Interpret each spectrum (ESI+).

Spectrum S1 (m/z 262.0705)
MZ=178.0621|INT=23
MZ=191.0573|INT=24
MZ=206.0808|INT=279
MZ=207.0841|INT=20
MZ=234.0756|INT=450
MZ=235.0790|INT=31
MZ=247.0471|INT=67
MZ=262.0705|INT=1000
Composition C13H12NO5+; not identified further. Observed at 3.3 min.
Annotated peaks: 262.0705: C13H12NO5+ precursor; 247.0471: C12H9NO5+•; 234.0756: C12H12NO4+ (CO lost); 206.0808: C11H12NO3+ (C2O2 lost)

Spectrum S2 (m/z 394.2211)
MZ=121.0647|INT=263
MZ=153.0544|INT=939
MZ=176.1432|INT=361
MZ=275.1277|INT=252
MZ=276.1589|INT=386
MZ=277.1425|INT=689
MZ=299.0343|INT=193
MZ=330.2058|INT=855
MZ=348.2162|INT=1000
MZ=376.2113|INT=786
Likely formula C21H31NO6 ([M+H]+, ion C21H32NO6+). Observed at 3.3 min.
Annotated peaks: 376.2113: C21H30NO5+ (H2O lost); 348.2162: C20H30NO4+ (CH2O2 lost); 330.2058: C20H28NO3+ (CH2O2 + H2O lost); 277.1425: C16H21O4+ (C5H11NO2 lost); 276.1589: C16H22NO3+ (C5H10O3 lost); 275.1277: C16H19O4+ (C5H13NO2 lost); 176.1432: C12H18N+; 153.0544: C8H9O3+; 121.0647: C8H9O+

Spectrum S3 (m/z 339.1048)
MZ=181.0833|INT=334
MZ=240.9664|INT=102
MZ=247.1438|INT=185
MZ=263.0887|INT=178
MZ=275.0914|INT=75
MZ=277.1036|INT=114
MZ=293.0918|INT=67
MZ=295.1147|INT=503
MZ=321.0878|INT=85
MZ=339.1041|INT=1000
Likely formula C14H20O8 ([M+Na]+, ion C14H20NaO8+). Observed at 3.3 min.
Annotated peaks: 339.1041: C14H20NaO8+ precursor; 295.1147: C13H20NaO6+ (CO2 lost); 277.1036: C13H18NaO5+ (CH2O3 lost); 263.0887: C12H16NaO5+ (C2H4O3 lost); 181.0833: C8H14NaO3+ (C6H6O5 lost)

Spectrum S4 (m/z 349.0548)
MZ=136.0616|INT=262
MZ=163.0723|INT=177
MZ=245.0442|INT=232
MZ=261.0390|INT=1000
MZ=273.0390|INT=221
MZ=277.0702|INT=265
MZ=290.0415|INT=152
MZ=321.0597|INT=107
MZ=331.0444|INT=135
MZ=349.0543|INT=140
Likely formula C16H12O9 ([M+H]+, ion C16H13O9+). Observed at 3.3 min.
Annotated peaks: 349.0543: C16H13O9+ precursor; 331.0444: C16H11O8+ (H2O lost); 321.0597: C15H13O8+ (CO lost); 290.0415: C14H10O7+•; 277.0702: C14H13O6+ (C2O3 lost); 273.0390: C14H9O6+ (C2H4O3 lost); 261.0390: C13H9O6+ (C3H4O3 lost); 245.0442: C13H9O5+ (C3H4O4 lost)

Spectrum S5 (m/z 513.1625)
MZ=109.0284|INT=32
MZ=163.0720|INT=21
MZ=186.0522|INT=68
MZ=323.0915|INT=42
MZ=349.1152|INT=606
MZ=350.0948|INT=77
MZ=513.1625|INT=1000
No annotation. Observed at 3.4 min.

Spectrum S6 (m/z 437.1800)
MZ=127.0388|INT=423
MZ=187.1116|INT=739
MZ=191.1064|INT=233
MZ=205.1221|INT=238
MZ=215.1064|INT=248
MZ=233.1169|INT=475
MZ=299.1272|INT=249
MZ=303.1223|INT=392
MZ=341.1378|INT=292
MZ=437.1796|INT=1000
Composition C22H29O9+; not identified further. Observed at 3.4 min.
Annotated peaks: 437.1796: C22H29O9+ precursor; 341.1378: C20H21O5+ (C2H8O4 lost); 303.1223: C17H19O5+ (C5H10O4 lost); 299.1272: C18H19O4+ (C4H10O5 lost); 233.1169: C14H17O3+; 215.1064: C14H15O2+; 205.1221: C13H17O2+; 191.1064: C12H15O2+; 187.1116: C13H15O+; 127.0388: C6H7O3+

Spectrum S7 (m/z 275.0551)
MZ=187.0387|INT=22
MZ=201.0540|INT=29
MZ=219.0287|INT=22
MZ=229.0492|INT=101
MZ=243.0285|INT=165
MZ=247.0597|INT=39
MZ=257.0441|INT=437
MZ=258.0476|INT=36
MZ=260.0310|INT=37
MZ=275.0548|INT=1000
Ion formula probably C14H11O6+. Observed at 3.4 min.
Annotated peaks: 275.0548: C14H11O6+ precursor; 257.0441: C14H9O5+ (H2O lost); 247.0597: C13H11O5+ (CO lost); 243.0285: C13H7O5+ (CH4O lost); 229.0492: C13H9O4+ (CH2O2 lost); 219.0287: C11H7O5+ (C3H4O lost); 201.0540: C12H9O3+ (C2H2O3 lost); 187.0387: C11H7O3+ (C3H4O3 lost)

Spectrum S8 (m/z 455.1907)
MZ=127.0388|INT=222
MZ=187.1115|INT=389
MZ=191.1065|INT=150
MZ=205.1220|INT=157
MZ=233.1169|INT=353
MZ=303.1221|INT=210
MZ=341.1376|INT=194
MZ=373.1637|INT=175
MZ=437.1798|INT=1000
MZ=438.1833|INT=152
Likely formula C22H30O10 ([M+H]+, ion C22H31O10+). Observed at 3.4 min.
Annotated peaks: 437.1798: C22H29O9+ (H2O lost); 373.1637: C21H25O6+ (CH6O4 lost); 341.1376: C20H21O5+ (C2H10O5 lost); 303.1221: C17H19O5+ (C5H12O5 lost); 233.1169: C14H17O3+; 205.1220: C13H17O2+; 191.1065: C12H15O2+; 187.1115: C13H15O+; 127.0388: C6H7O3+

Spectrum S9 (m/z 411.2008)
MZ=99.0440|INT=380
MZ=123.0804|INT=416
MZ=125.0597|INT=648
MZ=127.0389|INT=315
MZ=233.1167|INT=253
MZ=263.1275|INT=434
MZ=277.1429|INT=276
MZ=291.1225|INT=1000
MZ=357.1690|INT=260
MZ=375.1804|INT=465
Composition C21H31O8+; not identified further. Observed at 3.4 min.
Annotated peaks: 375.1804: C21H27O6+ (2 H2O lost); 357.1690: C21H25O5+ (3 H2O lost); 291.1225: C16H19O5+ (C5H12O3 lost); 277.1429: C16H21O4+ (C5H10O4 lost); 263.1275: C15H19O4+ (C6H12O4 lost); 233.1167: C14H17O3+ (C7H14O5 lost); 127.0389: C6H7O3+; 125.0597: C7H9O2+; 123.0804: C8H11O+; 99.0440: C5H7O2+

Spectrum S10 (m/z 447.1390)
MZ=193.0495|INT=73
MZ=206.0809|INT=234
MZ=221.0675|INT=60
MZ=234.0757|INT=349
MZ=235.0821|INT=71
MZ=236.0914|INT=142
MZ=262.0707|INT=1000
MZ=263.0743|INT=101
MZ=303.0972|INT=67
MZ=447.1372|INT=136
Level 3: C21H22N2O9 | [M+H]+ | Trichodermamide C or isomer | COc1ccc2cc(N(C)C(=O)C3=NOC4C(O)C=CC(O)C4(O)C3)c(=O)oc2c1OC. Observed at 3.4 min.
Annotated peaks: 447.1372: C21H23N2O9+ precursor; 303.0972: C15H15N2O5+ (C6H8O4 lost); 262.0707: C13H12NO5+ (C8H11NO4 lost); 236.0914: C12H14NO4+; 234.0757: C12H12NO4+; 206.0809: C11H12NO3+; 193.0495: C10H9O4+

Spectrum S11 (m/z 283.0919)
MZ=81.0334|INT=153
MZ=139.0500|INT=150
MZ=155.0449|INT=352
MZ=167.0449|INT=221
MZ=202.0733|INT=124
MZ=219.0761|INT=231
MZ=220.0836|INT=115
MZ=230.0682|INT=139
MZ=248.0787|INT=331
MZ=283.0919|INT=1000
Ion formula probably C12H15N2O6+. Observed at 3.5 min.
Annotated peaks: 283.0919: C12H15N2O6+ precursor; 248.0787: C12H12N2O4+•; 230.0682: C12H10N2O3+•; 220.0836: C11H12N2O3+•; 219.0761: C11H11N2O3+ (CH2O2 + H2O lost); 202.0733: C11H10N2O2+•; 167.0449: C7H7N2O3+ (C5H8O3 lost); 155.0449: C6H7N2O3+ (C6H8O3 lost); 139.0500: C6H7N2O2+ (C6H8O4 lost); 81.0334: C5H5O+

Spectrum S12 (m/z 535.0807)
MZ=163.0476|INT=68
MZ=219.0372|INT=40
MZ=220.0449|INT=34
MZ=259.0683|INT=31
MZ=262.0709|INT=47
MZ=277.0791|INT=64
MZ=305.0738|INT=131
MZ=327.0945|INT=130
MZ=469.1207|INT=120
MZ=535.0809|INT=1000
Likely formula C21H24N2O9S2 ([M+Na]+, ion C21H24N2NaO9S2+). Observed at 3.5 min.
Annotated peaks: 535.0809: C21H24N2NaO9S2+ precursor; 469.1207: C21H22N2NaO9+ (H2S2 lost); 259.0683: C11H12N2NaO4+; 219.0372: C8H8N2NaO4+; 163.0476: C6H8N2NaO2+

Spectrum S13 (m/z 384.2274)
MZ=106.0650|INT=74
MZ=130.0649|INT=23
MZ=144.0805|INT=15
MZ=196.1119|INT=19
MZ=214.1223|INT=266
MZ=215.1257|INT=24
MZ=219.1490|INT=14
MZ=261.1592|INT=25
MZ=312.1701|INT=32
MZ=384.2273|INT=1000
Likely formula C22H29N3O3 ([M+H]+, ion C22H30N3O3+). Observed at 3.5 min.
Annotated peaks: 384.2273: C22H30N3O3+ precursor; 312.1701: C18H22N3O2+ (C4H8O lost); 261.1592: C15H21N2O2+ (C7H9NO lost); 219.1490: C13H19N2O+ (C9H11NO2 lost); 214.1223: C14H16NO+ (C8H14N2O2 lost); 196.1119: C14H14N+ (C8H16N2O3 lost); 144.0805: C10H10N+; 130.0649: C9H8N+; 106.0650: C7H8N+
Structure candidates for C22H29N3O3 [M+H]+, most likely first: CC(C)CC1NC(=O)C(Cc2cn(CC3OC3(C)C)c3ccccc23)NC1=O (in silico) (13%); other (87%)

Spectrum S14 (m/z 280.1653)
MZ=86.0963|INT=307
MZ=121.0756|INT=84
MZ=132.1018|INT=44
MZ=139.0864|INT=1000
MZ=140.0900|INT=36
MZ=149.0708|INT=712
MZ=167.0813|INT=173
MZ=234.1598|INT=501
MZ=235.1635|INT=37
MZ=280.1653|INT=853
Likely formula C14H21N3O3 ([M+H]+, ion C14H22N3O3+). Likely class: Carboxylic acids and derivatives. Observed at 3.5 min.
Annotated peaks: 280.1653: C14H22N3O3+ precursor; 234.1598: C13H20N3O+ (CH2O2 lost); 167.0813: C8H11N2O2+ (C6H11NO lost); 149.0708: C8H9N2O+ (C6H13NO2 lost); 139.0864: C7H11N2O+ (C7H11NO2 lost); 132.1018: C6H14NO2+ (C8H8N2O lost); 121.0756: C7H9N2+ (C7H13NO3 lost); 86.0963: C5H12N+ (C9H10N2O3 lost)

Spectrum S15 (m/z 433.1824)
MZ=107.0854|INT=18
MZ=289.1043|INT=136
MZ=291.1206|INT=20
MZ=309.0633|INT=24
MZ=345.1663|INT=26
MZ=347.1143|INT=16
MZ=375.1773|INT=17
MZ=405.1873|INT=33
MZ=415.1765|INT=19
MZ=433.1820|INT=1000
Composition C21H30NaO8+; not identified further. Observed at 3.5 min.
Annotated peaks: 433.1820: C21H30NaO8+ precursor; 405.1873: C20H30NaO7+ (CO lost); 375.1773: C19H28NaO6+ (C2H2O2 lost); 345.1663: C18H26NaO5+ (C3H4O3 lost); 291.1206: C14H20NaO5+ (C7H10O3 lost); 289.1043: C14H18NaO5+ (C7H12O3 lost); 107.0854: C8H11+

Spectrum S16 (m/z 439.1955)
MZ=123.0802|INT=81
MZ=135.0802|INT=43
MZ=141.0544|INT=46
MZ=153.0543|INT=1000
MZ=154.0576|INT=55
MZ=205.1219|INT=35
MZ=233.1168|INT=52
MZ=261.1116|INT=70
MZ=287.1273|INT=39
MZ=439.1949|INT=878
Likely formula C22H30O9 ([M+H]+, ion C22H31O9+). Observed at 3.6 min.
Annotated peaks: 439.1949: C22H31O9+ precursor; 261.1116: C15H17O4+ (C7H14O5 lost); 233.1168: C14H17O3+; 153.0543: C8H9O3+; 141.0544: C7H9O3+; 135.0802: C9H11O+; 123.0802: C8H11O+

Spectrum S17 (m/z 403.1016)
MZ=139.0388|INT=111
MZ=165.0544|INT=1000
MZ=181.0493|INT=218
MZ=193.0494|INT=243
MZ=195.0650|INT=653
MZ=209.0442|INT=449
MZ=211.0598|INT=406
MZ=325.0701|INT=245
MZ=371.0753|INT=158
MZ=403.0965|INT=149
Composition C20H19O9+; not identified further. Observed at 3.6 min.
Annotated peaks: 371.0753: C19H15O8+ (CH4O lost); 325.0701: C18H13O6+ (C2H6O3 lost); 211.0598: C10H11O5+ (C10H8O4 lost); 209.0442: C10H9O5+ (C10H10O4 lost); 195.0650: C10H11O4+; 193.0494: C10H9O4+; 181.0493: C9H9O4+; 165.0544: C9H9O3+; 139.0388: C7H7O3+

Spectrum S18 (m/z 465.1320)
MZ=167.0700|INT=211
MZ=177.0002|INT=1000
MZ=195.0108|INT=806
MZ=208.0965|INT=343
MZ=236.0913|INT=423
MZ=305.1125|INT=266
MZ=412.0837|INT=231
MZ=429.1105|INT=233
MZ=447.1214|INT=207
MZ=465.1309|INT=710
Likely formula C21H24N2O8S ([M+H]+, ion C21H25N2O8S+). Likely class: Carboxylic acids and derivatives. Observed at 3.6 min.
Annotated peaks: 465.1309: C21H25N2O8S+ precursor; 447.1214: C21H23N2O7S+ (H2O lost); 429.1105: C21H21N2O6S+ (2 H2O lost); 412.0837: C21H18NO6S+ (2 H2O + NH3 lost); 305.1125: C15H17N2O5+ (C6H8O3S lost); 236.0913: C12H14NO4+; 208.0965: C11H14NO3+; 195.0108: C9H7O3S+; 177.0002: C9H5O2S+; 167.0700: C9H11O3+

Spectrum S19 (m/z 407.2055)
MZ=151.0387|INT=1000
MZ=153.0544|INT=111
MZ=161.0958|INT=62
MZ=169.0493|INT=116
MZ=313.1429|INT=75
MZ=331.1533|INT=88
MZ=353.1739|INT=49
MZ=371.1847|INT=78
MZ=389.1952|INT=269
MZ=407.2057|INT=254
Likely formula C22H30O7 ([M+H]+, ion C22H31O7+). Observed at 3.7 min.
Annotated peaks: 407.2057: C22H31O7+ precursor; 389.1952: C22H29O6+ (H2O lost); 371.1847: C22H27O5+ (2 H2O lost); 353.1739: C22H25O4+ (3 H2O lost); 331.1533: C19H23O5+ (C3H8O2 lost); 313.1429: C19H21O4+ (C3H10O3 lost); 169.0493: C8H9O4+; 161.0958: C11H13O+; 153.0544: C8H9O3+; 151.0387: C8H7O3+

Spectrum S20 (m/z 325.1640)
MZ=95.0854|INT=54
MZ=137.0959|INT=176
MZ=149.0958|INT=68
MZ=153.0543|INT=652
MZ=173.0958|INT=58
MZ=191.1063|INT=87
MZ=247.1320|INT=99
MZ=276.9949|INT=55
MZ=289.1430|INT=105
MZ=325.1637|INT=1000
Likely formula C17H24O6 ([M+H]+, ion C17H25O6+). Observed at 3.7 min.
Annotated peaks: 325.1637: C17H25O6+ precursor; 289.1430: C17H21O4+ (2 H2O lost); 247.1320: C15H19O3+ (C2H6O3 lost); 191.1063: C12H15O2+ (C5H10O4 lost); 173.0958: C12H13O+ (C5H12O5 lost); 153.0543: C8H9O3+ (C9H16O3 lost); 149.0958: C10H13O+ (C7H12O5 lost); 137.0959: C9H13O+ (C8H12O5 lost); 95.0854: C7H11+

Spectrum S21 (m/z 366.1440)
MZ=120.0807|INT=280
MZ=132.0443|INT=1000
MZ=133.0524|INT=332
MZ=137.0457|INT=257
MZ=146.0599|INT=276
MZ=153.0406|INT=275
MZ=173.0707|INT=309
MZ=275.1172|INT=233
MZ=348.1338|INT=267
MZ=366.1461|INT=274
Likely formula C20H19N3O4 ([M+H]+, ion C20H20N3O4+). Likely class: Carboxylic acids and derivatives. Observed at 3.7 min.
Annotated peaks: 366.1461: C20H20N3O4+ precursor; 348.1338: C20H18N3O3+ (H2O lost); 275.1172: C18H15N2O+ (C2H5NO3 lost); 173.0707: C10H9N2O+ (C10H11NO3 lost); 146.0599: C9H8NO+; 133.0524: C8H7NO+•; 132.0443: C8H6NO+; 120.0807: C8H10N+
Structure candidates for C20H19N3O4 [M+H]+, most likely first: Raistrickindole A, O=C1C(Cc2ccccc2)N=C(O)C2CC3(O)c4ccccc4NC3ON12 (29%); 2R, 3R-dioxeto-Cyclo-(L-Trp-Phe), O=C1NC(CC23OOC2Nc2ccccc23)C(=O)NC1Cc1ccccc1 (9%); other (62%)

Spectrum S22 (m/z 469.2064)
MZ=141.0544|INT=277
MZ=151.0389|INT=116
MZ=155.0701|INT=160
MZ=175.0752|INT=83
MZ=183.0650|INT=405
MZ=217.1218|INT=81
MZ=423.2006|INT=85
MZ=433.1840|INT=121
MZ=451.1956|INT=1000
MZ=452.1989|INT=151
Ion formula probably C23H33O10+. Observed at 3.7 min.
Annotated peaks: 451.1956: C23H31O9+ (H2O lost); 433.1840: C23H29O8+ (2 H2O lost); 423.2006: C22H31O8+ (CH2O2 lost); 217.1218: C14H17O2+; 183.0650: C9H11O4+; 175.0752: C11H11O2+; 155.0701: C8H11O3+; 151.0389: C8H7O3+; 141.0544: C7H9O3+

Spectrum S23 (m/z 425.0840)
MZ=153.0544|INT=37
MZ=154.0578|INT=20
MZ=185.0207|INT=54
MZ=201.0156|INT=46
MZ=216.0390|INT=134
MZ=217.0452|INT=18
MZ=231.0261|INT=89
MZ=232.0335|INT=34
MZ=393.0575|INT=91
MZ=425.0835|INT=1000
Likely formula C20H18O9 ([M+Na]+, ion C20H18NaO9+). Observed at 3.8 min.
Annotated peaks: 425.0835: C20H18NaO9+ precursor; 393.0575: C19H14NaO8+ (CH4O lost); 232.0335: C10H9NaO5+•; 231.0261: C10H8NaO5+ (C10H10O4 lost); 216.0390: C10H9NaO4+•; 201.0156: C9H6NaO4+; 185.0207: C9H6NaO3+; 153.0544: C8H9O3+

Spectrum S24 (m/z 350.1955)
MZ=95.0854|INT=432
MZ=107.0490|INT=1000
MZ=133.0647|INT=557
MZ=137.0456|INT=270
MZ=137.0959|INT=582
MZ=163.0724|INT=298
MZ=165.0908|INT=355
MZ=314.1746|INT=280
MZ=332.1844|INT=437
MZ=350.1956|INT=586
Composition C19H28NO5+; not identified further. Observed at 3.8 min.
Annotated peaks: 350.1956: C19H28NO5+ precursor; 332.1844: C19H26NO4+ (H2O lost); 314.1746: C19H24NO3+ (2 H2O lost); 165.0908: C10H13O2+ (C9H15NO3 lost); 137.0959: C9H13O+; 133.0647: C9H9O+; 107.0490: C7H7O+; 95.0854: C7H11+

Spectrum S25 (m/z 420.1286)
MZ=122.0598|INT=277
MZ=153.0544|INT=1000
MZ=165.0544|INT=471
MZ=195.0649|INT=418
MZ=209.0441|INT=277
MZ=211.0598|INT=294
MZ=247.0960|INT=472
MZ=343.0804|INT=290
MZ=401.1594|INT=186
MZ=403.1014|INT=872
Composition C20H22NO9+; not identified further. Observed at 3.8 min.
Annotated peaks: 403.1014: C20H19O9+ (NH3 lost); 343.0804: C18H15O7+ (C2H7NO2 lost); 247.0960: C14H15O4+ (C6H7NO5 lost); 211.0598: C10H11O5+; 209.0441: C10H9O5+; 195.0649: C10H11O4+; 165.0544: C9H9O3+; 153.0544: C8H9O3+

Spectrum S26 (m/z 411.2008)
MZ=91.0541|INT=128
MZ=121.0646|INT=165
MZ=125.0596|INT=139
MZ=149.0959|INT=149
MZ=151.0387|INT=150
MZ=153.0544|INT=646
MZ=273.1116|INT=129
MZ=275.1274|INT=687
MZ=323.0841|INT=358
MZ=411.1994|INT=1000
Likely formula C21H30O8 ([M+H]+, ion C21H31O8+). Observed at 3.8 min.
Annotated peaks: 411.1994: C21H31O8+ precursor; 275.1274: C16H19O4+ (C5H12O4 lost); 153.0544: C8H9O3+; 151.0387: C8H7O3+; 149.0959: C10H13O+; 125.0596: C7H9O2+; 121.0646: C8H9O+; 91.0541: C7H7+

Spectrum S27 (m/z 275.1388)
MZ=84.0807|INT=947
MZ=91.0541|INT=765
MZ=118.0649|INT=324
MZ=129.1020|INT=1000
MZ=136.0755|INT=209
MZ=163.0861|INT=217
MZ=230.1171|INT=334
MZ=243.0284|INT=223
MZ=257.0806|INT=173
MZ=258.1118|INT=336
Ion formula probably C15H19N2O3+. Observed at 3.8 min.
Annotated peaks: 258.1118: C15H16NO3+ (NH3 lost); 230.1171: C14H16NO2+ (CH3NO lost); 163.0861: C9H11N2O+ (C6H8O2 lost); 136.0755: C8H10NO+ (C7H9NO2 lost); 129.1020: C6H13N2O+ (C9H6O2 lost); 118.0649: C8H8N+ (C7H11NO3 lost); 91.0541: C7H7+ (C8H12N2O3 lost); 84.0807: C5H10N+ (C10H9NO3 lost)

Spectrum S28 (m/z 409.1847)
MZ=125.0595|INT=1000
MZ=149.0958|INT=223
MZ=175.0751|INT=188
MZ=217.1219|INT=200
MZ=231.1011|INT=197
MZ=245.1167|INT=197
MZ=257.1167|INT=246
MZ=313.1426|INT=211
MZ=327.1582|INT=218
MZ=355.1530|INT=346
Likely formula C21H28O8 ([M+H]+, ion C21H29O8+). Observed at 3.8 min.
Annotated peaks: 355.1530: C21H23O5+ (3 H2O lost); 327.1582: C20H23O4+ (CH6O4 lost); 313.1426: C19H21O4+ (C2H8O4 lost); 257.1167: C16H17O3+ (C5H12O5 lost); 245.1167: C15H17O3+ (C6H12O5 lost); 231.1011: C14H15O3+ (C7H14O5 lost); 217.1219: C14H17O2+ (C7H12O6 lost); 175.0751: C11H11O2+; 149.0958: C10H13O+; 125.0595: C7H9O2+

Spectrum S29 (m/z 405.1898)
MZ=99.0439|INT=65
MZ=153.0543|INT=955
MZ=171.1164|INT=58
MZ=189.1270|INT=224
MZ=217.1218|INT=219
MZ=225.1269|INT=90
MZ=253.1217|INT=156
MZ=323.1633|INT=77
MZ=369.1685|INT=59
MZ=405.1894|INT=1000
Likely formula C22H28O7 ([M+H]+, ion C22H29O7+). Observed at 3.9 min.
Annotated peaks: 405.1894: C22H29O7+ precursor; 369.1685: C22H25O5+ (2 H2O lost); 323.1633: C21H23O3+ (CH6O4 lost); 253.1217: C17H17O2+ (C5H12O5 lost); 225.1269: C16H17O+ (C6H12O6 lost); 217.1218: C14H17O2+ (C8H12O5 lost); 189.1270: C13H17O+; 171.1164: C13H15+; 153.0543: C8H9O3+; 99.0439: C5H7O2+

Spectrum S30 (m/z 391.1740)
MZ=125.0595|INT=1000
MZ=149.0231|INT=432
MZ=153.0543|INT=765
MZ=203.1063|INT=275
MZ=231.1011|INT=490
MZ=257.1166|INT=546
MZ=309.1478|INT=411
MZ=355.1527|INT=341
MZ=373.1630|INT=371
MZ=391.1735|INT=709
Composition C21H27O7+; not identified further. Observed at 3.9 min.
Annotated peaks: 391.1735: C21H27O7+ precursor; 373.1630: C21H25O6+ (H2O lost); 355.1527: C21H23O5+ (2 H2O lost); 309.1478: C20H21O3+ (CH6O4 lost); 257.1166: C16H17O3+ (C5H10O4 lost); 231.1011: C14H15O3+ (C7H12O4 lost); 203.1063: C13H15O2+ (C8H12O5 lost); 153.0543: C8H9O3+; 149.0231: C8H5O3+; 125.0595: C7H9O2+

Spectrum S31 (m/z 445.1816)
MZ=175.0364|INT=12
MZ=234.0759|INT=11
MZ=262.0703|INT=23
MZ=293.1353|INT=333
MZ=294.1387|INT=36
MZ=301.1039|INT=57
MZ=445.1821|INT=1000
Likely formula C22H30O8 ([M+Na]+, ion C22H30NaO8+). Another ion of the same compound would help confirm this. Observed at 3.9 min.
Annotated peaks: 445.1821: C22H30NaO8+ precursor; 301.1039: C15H18NaO5+ (C7H12O3 lost); 293.1353: C14H22NaO5+ (C8H8O3 lost)

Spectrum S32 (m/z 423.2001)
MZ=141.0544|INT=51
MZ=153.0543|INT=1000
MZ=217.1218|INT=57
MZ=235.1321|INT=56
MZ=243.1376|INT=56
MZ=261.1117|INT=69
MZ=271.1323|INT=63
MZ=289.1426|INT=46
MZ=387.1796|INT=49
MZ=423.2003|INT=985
Composition C22H31O8+; not identified further. Observed at 3.9 min.
Annotated peaks: 423.2003: C22H31O8+ precursor; 387.1796: C22H27O6+ (2 H2O lost); 289.1426: C17H21O4+ (C5H10O4 lost); 271.1323: C17H19O3+ (C5H12O5 lost); 261.1117: C15H17O4+ (C7H14O4 lost); 243.1376: C16H19O2+ (C6H12O6 lost); 235.1321: C14H19O3+ (C8H12O5 lost); 217.1218: C14H17O2+; 153.0543: C8H9O3+; 141.0544: C7H9O3+

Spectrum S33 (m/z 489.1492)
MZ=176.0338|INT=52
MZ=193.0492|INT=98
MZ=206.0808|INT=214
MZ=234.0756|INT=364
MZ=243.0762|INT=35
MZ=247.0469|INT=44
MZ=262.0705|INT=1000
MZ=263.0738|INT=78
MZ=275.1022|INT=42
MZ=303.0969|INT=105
Likely formula C23H24N2O10 ([M+H]+, ion C23H25N2O10+). Observed at 4.0 min.
Annotated peaks: 303.0969: C15H15N2O5+ (C8H10O5 lost); 275.1022: C14H15N2O4+; 262.0705: C13H12NO5+; 234.0756: C12H12NO4+; 206.0808: C11H12NO3+; 193.0492: C10H9O4+; 176.0338: C9H6NO3+

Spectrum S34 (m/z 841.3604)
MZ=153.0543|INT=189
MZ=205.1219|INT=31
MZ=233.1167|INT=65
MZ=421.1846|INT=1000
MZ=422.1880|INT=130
No confident match or formula. Observed at 4.0 min.

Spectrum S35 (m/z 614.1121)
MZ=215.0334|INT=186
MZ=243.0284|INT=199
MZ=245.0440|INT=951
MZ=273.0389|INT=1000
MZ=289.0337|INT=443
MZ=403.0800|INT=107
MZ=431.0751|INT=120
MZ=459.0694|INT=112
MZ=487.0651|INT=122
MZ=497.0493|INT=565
No annotation. Observed at 4.0 min.

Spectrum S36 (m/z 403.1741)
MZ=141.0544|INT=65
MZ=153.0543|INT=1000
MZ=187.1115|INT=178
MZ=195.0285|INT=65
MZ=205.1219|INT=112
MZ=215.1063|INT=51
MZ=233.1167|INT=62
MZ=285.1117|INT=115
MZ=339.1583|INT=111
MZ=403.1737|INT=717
Composition C22H27O7+; not identified further. Observed at 4.0 min.
Annotated peaks: 403.1737: C22H27O7+ precursor; 339.1583: C21H23O4+ (CH2O2 + H2O lost); 285.1117: C17H17O4+ (C5H10O3 lost); 233.1167: C14H17O3+ (C8H10O4 lost); 215.1063: C14H15O2+ (C8H12O5 lost); 205.1219: C13H17O2+ (C9H10O5 lost); 195.0285: C9H7O5+; 187.1115: C13H15O+; 153.0543: C8H9O3+; 141.0544: C7H9O3+

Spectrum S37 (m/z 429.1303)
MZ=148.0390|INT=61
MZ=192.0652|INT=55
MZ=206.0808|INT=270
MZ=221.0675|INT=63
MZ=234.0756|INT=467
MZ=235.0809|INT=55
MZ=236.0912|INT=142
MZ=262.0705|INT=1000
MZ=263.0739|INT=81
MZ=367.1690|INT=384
Likely formula C21H20N2O8 ([M+H]+, ion C21H21N2O8+). Likely class: Coumarins and derivatives. Observed at 4.0 min.
Annotated peaks: 262.0705: C13H12NO5+ (C8H9NO3 lost); 236.0912: C12H14NO4+ (C9H7NO4 lost); 234.0756: C12H12NO4+ (C9H9NO4 lost); 206.0808: C11H12NO3+; 192.0652: C10H10NO3+; 148.0390: C8H6NO2+
Structure candidates, most likely first: COc1ccc2cc(N(C)C(=O)C3=NOC4C5OC5C=CC4(O)C3)c(=O)oc2c1OC as [M+H]+ (18%); Trichodermamide C, COc1ccc2cc(N(C)C(=O)C3=NOC4C(O)C=CC(O)C4(O)C3)c(=O)oc2c1OC as [M+H-H2O]+ (5%); COc1ccc2cc(N(C)C(=O)C3=NOC4C=CC5OC5C4(O)C3)c(=O)oc2c1OC as [M+H]+ (3%); other (74%)

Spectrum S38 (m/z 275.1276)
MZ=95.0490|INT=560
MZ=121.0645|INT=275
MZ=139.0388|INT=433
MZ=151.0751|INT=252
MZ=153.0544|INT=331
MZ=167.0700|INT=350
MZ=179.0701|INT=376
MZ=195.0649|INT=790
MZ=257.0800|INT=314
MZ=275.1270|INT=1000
Composition C16H19O4+; not identified further. Observed at 4.1 min.
Annotated peaks: 275.1270: C16H19O4+ precursor; 195.0649: C10H11O4+ (C6H8 lost); 179.0701: C10H11O3+ (C6H8O lost); 167.0700: C9H11O3+ (C7H8O lost); 153.0544: C8H9O3+ (C8H10O lost); 151.0751: C9H11O2+ (C7H8O2 lost); 139.0388: C7H7O3+ (C9H12O lost); 121.0645: C8H9O+ (C8H10O3 lost); 95.0490: C6H7O+ (C10H12O3 lost)

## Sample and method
Species named by the depositors: Alternaria
Instrument: Q Exactive
Material: fungal culture extract
Extract: ethyl acetate
Time: 3 weeks
Method: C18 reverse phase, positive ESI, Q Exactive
Title: Chemical and Genetic Fungal Diversity
